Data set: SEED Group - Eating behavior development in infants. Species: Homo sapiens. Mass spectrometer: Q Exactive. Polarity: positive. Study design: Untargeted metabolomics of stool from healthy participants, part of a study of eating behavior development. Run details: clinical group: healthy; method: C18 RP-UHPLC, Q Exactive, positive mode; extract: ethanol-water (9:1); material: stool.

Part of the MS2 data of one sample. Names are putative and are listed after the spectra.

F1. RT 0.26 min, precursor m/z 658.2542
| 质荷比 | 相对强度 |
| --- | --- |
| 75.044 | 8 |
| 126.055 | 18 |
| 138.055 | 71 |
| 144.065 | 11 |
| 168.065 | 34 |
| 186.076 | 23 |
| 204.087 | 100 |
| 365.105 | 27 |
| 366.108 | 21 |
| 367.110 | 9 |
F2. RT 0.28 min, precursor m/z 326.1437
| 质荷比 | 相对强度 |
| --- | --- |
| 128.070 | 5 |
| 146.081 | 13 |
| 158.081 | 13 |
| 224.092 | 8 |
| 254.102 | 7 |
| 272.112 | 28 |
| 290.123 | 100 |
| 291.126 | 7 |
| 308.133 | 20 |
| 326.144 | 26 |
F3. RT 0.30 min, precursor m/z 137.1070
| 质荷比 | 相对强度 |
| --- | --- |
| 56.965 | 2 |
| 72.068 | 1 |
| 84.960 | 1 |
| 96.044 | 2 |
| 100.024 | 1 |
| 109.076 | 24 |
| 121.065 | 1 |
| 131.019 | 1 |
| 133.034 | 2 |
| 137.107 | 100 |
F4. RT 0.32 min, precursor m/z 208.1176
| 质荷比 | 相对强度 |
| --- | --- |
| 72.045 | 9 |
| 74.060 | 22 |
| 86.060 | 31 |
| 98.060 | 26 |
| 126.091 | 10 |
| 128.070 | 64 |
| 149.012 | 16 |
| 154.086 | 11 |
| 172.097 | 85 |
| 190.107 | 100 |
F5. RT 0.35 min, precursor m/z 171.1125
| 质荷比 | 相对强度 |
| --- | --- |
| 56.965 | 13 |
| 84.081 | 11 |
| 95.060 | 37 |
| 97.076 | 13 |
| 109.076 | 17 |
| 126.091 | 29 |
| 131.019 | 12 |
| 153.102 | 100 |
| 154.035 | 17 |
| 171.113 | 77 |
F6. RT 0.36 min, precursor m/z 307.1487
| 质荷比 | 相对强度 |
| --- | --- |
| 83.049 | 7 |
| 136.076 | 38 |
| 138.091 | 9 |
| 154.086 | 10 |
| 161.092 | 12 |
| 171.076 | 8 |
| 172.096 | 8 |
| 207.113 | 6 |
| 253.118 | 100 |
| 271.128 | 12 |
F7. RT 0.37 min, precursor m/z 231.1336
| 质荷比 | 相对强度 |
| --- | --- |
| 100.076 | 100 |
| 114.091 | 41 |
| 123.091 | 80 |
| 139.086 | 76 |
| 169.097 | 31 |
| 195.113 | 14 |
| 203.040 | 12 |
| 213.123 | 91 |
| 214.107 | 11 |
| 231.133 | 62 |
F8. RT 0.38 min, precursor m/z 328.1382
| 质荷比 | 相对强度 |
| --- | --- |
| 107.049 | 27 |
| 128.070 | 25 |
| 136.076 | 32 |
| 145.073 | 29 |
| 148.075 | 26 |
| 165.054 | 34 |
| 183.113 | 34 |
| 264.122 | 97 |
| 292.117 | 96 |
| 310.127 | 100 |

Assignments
F1 (658.2542): Ion formula C26H44NO18+; adduct and structure open. Class: Organooxygen compounds.
Peaks:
  75.044 = C3H7O2+
  126.055 = C6H8NO2+
  138.055 = C7H8NO2+
  144.065 = C6H10NO3+
  168.065 = C8H10NO3+
  186.076 = C8H12NO4+
  204.087 = C8H14NO5+
F2 (326.1437): Likely formula C12H23NO9 ([M+H]+, ion C12H24NO9+).
Peaks:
  128.070 = C6H10NO2+
  146.081 = C6H12NO3+
  158.081 = C7H12NO3+
  224.092 = C11H14NO4+
  254.102 = C12H16NO5+ (H8O4 lost)
  272.112 = C12H18NO6+ (3 H2O lost)
  290.123 = C12H20NO7+ (2 H2O lost)
  308.133 = C12H22NO8+ (H2O lost)
  326.144 = C12H24NO9+ (precursor)
F3 (137.1070): Likely formula C8H12N2 ([M+H]+, ion C8H13N2+).
Peaks:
  109.076 = C6H9N2+ (C2H4 lost)
  137.107 = C8H13N2+ (precursor)
Ranked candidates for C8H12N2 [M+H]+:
  2-ethyl-3,5-dimethylpyrazine, CCc1ncc(C)nc1C: 0.19
  3-Ethyl-2,5-dimethylpyrazine, CCc1nc(C)cnc1C: 0.12
  something else: 0.69
F4 (208.1176): Likely formula C8H17NO5 ([M+H]+, ion C8H18NO5+).
Peaks:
  72.045 = C3H6NO+
  74.060 = C3H8NO+
  86.060 = C4H8NO+
  98.060 = C5H8NO+
  126.091 = C7H12NO+ (CH6O4 lost)
  128.070 = C6H10NO2+ (C2H8O3 lost)
  154.086 = C8H12NO2+ (3 H2O lost)
  172.097 = C8H14NO3+ (2 H2O lost)
  190.107 = C8H16NO4+ (H2O lost)
F5 (171.1125): Likely formula C8H14N2O2 ([M+H]+, ion C8H15N2O2+).
Peaks:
  84.081 = C5H10N+ (C3H5NO2 lost)
  95.060 = C5H7N2+ (C3H8O2 lost)
  97.076 = C5H9N2+ (C3H6O2 lost)
  109.076 = C6H9N2+ (C2H6O2 lost)
  126.091 = C7H12NO+ (CH3NO lost)
  153.102 = C8H13N2O+ (H2O lost)
  171.113 = C8H15N2O2+ (precursor)
Ranked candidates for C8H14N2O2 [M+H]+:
  CC(O)C(O)Cc1cncn1C (in silico): 0.06
  1-(1-methylimidazol-2-yl)butane-2,3-diol, CC(O)C(O)Cc1nccn1C: 0.05
  something else: 0.89
F6 (307.1487): Likely formula C12H22N2O7 ([M+H]+, ion C12H23N2O7+).
Peaks:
  83.049 = C5H7O+
  136.076 = C8H10NO+
  138.091 = C8H12NO+
  154.086 = C8H12NO2+
  161.092 = C6H13N2O3+
  171.076 = C7H11N2O3+
  172.096 = C8H14NO3+
  207.113 = C11H15N2O2+
  253.118 = C12H17N2O4+ (3 H2O lost)
  271.128 = C12H19N2O5+ (2 H2O lost)
F7 (231.1336): Ion formula probably C10H19N2O4+.
Peaks:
  100.076 = C5H10NO+
  114.091 = C6H12NO+
  123.091 = C7H11N2+
  139.086 = C7H11N2O+ (C3H8O3 lost)
  169.097 = C8H13N2O2+ (C2H6O2 lost)
  195.113 = C10H15N2O2+ (2 H2O lost)
  213.123 = C10H17N2O3+ (H2O lost)
  214.107 = C10H16NO4+ (NH3 lost)
  231.133 = C10H19N2O4+ (precursor)
F8 (328.1382): Likely formula C15H21NO7 ([M+H]+, ion C15H22NO7+).
Peaks:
  107.049 = C7H7O+
  128.070 = C6H10NO2+
  136.076 = C8H10NO+
  148.075 = C9H10NO+
  165.054 = C9H9O3+
  264.122 = C14H18NO4+ (CH2O2 + H2O lost)
  292.117 = C15H18NO5+ (2 H2O lost)
  310.127 = C15H20NO6+ (H2O lost)
Ranked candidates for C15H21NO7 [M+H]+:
  CC1OC(O)(CNC(Cc2ccc(O)cc2)C(=O)O)C(O)C1O (in silico): 0.13
  CC1OC(NC(Cc2ccc(O)cc2)C(=O)O)C(O)C(O)C1O: 0.05
  something else: 0.82
